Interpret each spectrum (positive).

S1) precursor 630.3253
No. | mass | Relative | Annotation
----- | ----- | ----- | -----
1 | 84.0809 | 8 | C5H10N+
2 | 120.0808 | 6 | C8H10N+
3 | 129.1022 | 12 | C6H13N2O+
4 | 130.0499 | 9 | C5H8NO3+
5 | 147.0764 | 38 | C5H11N2O3+
6 | 217.1335 | 3 | 
7 | 222.1239 | 6 | C11H16N3O2+
8 | 227.1026 | 9 | C10H15N2O4+
9 | 240.1344 | 5 | C11H18N3O3+
10 | 244.1293 | 100 | C10H18N3O4+
11 | 369.1922 | 7 | 
12 | 387.2029 | 4 | 
13 | 391.1977 | 8 | C19H27N4O5+
14 | 630.3248 | 28 | C30H44N7O8+ (precursor)
Assignment: Ion C30H44N7O8+, likely [M+H]+ of C30H43N7O8; structure open. Likely class: Polypeptides. (p = 0.98). Observed at 1.9 min.
Chance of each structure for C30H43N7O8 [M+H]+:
  NCCCCC(NC(=O)C1CCC(=O)N1)C(=O)NC(Cc1ccccc1)C(=O)N1CCCC1C(=O)NC(CCC(N)=O)C(=O)O (in silico), p=0.23
  none of these, p=0.77

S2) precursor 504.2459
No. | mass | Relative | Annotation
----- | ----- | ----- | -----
1 | 86.0967 | 2 | 
2 | 130.0500 | 9 | C5H8NO3+
3 | 136.0758 | 5 | C8H10NO+
4 | 147.0765 | 33 | C5H11N2O3+
5 | 227.1027 | 7 | C10H15N2O4+
6 | 233.1287 | 12 | C13H17N2O2+
7 | 244.1293 | 100 | C10H18N3O4+
8 | 261.1235 | 5 | C14H17N2O3+
9 | 407.1929 | 2 | 
10 | 504.2455 | 3 | C24H34N5O7+ (precursor)
Assignment: The ion is C24H34N5O7+. Likely class: Polypeptides. (p = 1.00). Observed at 1.9 min.

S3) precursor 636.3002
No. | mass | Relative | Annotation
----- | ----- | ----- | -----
1 | 84.0445 | 15 | C4H6NO+
2 | 86.0966 | 100 | C5H12N+
3 | 101.0708 | 17 | C4H9N2O+
4 | 120.0808 | 23 | C8H10N+
5 | 185.0558 | 17 | C7H9N2O4+
6 | 230.0772 | 42 | C8H12N3O5+
7 | 231.1128 | 16 | C13H15N2O2+
8 | 276.1343 | 48 | C14H18N3O3+
9 | 277.1181 | 31 | C14H17N2O4+
10 | 294.1443 | 20 | C14H20N3O4+
11 | 343.1610 | 22 | 
12 | 358.1361 | 26 | C13H20N5O7+
13 | 471.2199 | 15 | C19H31N6O8+
14 | 636.2990 | 50 | C28H42N7O10+ (precursor)
Assignment: Ion C28H42N7O10+, likely [M+H]+ of C28H41N7O10; structure open. Likely class: Carboxylic acids and derivatives. (p = 1.00). Observed at 1.9 min.
Chance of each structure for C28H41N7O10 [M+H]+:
  CCC(C)C(N)C(=O)NC(CC(N)=O)C(=O)NC(CC(=O)O)C(=O)NC(CCC(N)=O)C(=O)NC(Cc1ccccc1)C(=O)O (in silico), p=0.13
  none of these, p=0.87

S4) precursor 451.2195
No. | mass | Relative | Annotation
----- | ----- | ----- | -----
1 | 84.0444 | 3 | 
2 | 86.0966 | 3 | 
3 | 102.0550 | 5 | C4H8NO2+
4 | 120.0808 | 100 | C8H10N+
5 | 138.0912 | 3 | 
6 | 156.1022 | 5 | C8H14NO2+
7 | 183.1129 | 22 | C9H15N2O2+
8 | 201.1234 | 38 | C9H17N2O3+
9 | 211.1075 | 5 | C10H15N2O3+
10 | 223.1079 | 43 | C11H15N2O3+
11 | 229.1184 | 10 | C10H17N2O4+
Assignment: The ion is C21H31N4O7+. Likely class: Polypeptides. (p = 1.00). Observed at 1.9 min.

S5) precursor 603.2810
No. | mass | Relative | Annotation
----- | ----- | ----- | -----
1 | 84.0445 | 8 | C4H6NO+
2 | 86.0965 | 24 | C5H12N+
3 | 129.1023 | 4 | 
4 | 130.0500 | 27 | C5H8NO3+
5 | 147.0763 | 76 | C5H11N2O3+
6 | 171.0760 | 19 | C7H11N2O3+
7 | 183.1493 | 100 | C10H19N2O+
8 | 211.1442 | 51 | C11H19N2O2+
9 | 219.0804 | 22 | 
10 | 247.0749 | 14 | 
11 | 260.1609 | 15 | C11H22N3O4+
12 | 339.2035 | 3 | 
13 | 344.1286 | 17 | C14H22N3O5S+
14 | 357.2135 | 99 | 
Assignment: Ion C25H43N6O9S+, likely [M+H]+ of C25H42N6O9S; structure open. Likely class: Polypeptides. (p = 1.00). Observed at 1.9 min.
Chance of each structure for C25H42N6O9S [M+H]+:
  CSCCC(NC(=O)C(N)CC(=O)O)C(=O)N1CCCC1C(=O)NC(CC(C)C)C(=O)NC(CCC(N)=O)C(=O)O (in silico), p=0.07
  CCC(C)C(NC(=O)C1CCCN1C(=O)C(CCSC)NC(=O)C(N)CC(=O)O)C(=O)NC(CCC(N)=O)C(=O)O (in silico), p=0.04
  none of these, p=0.89

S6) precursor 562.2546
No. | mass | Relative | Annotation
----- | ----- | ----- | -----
1 | 86.0966 | 11 | C5H12N+
2 | 104.0530 | 3 | 
3 | 153.0659 | 3 | 
4 | 171.0765 | 21 | C7H11N2O3+
5 | 183.1493 | 100 | C10H19N2O+
6 | 211.1442 | 54 | C11H19N2O2+
7 | 219.0801 | 19 | 
8 | 219.1340 | 6 | C9H19N2O4+
9 | 229.0645 | 3 | 
10 | 247.0747 | 13 | 
11 | 298.1757 | 5 | C14H24N3O4+
12 | 316.1867 | 60 | C14H26N3O5+
13 | 344.1279 | 12 | C14H22N3O5S+
14 | 457.2126 | 2 | 
Assignment: Ion C23H40N5O9S+, likely [M+H]+ of C23H39N5O9S; structure open. Likely class: Polypeptides. (p = 1.00). Observed at 1.9 min.
Chance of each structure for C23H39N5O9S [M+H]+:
  CCC(C)C(NC(=O)C1CCCN1C(=O)C(CCSC)NC(=O)C(N)CC(=O)O)C(=O)NC(CO)C(=O)O (in silico), p=0.11
  CSCCC(NC(=O)C(N)CC(=O)O)C(=O)N1CCCC1C(=O)NC(CC(C)C)C(=O)NC(CO)C(=O)O (in silico), p=0.06
  none of these, p=0.83

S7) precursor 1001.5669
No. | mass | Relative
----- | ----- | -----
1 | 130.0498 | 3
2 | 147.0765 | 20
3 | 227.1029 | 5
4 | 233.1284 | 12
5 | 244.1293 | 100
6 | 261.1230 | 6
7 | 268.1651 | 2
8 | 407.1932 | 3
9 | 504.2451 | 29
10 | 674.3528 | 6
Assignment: Unknown. Observed at 1.9 min.

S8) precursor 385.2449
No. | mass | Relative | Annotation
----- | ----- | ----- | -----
1 | 86.0965 | 13 | C5H12N+
2 | 127.0866 | 24 | C6H11N2O+
3 | 143.1179 | 2 | 
4 | 155.0815 | 26 | C7H11N2O2+
5 | 169.1336 | 7 | C9H17N2O+
6 | 171.1129 | 3 | 
7 | 215.1393 | 100 | C10H19N2O3+
8 | 268.1656 | 4 | 
9 | 272.1604 | 17 | C12H22N3O4+
10 | 339.2393 | 2 | 
11 | 385.2447 | 4 | C18H33N4O5+ (precursor)
Assignment: The ion is C18H33N4O5+. Likely class: Polypeptides. (p = 1.00). Observed at 1.9 min.

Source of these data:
Organisms in the study include: Pseudomonas, Bacillus
MS platform: Q Exactive
Time: 24 hours
Study: Pseud Bac timecourse
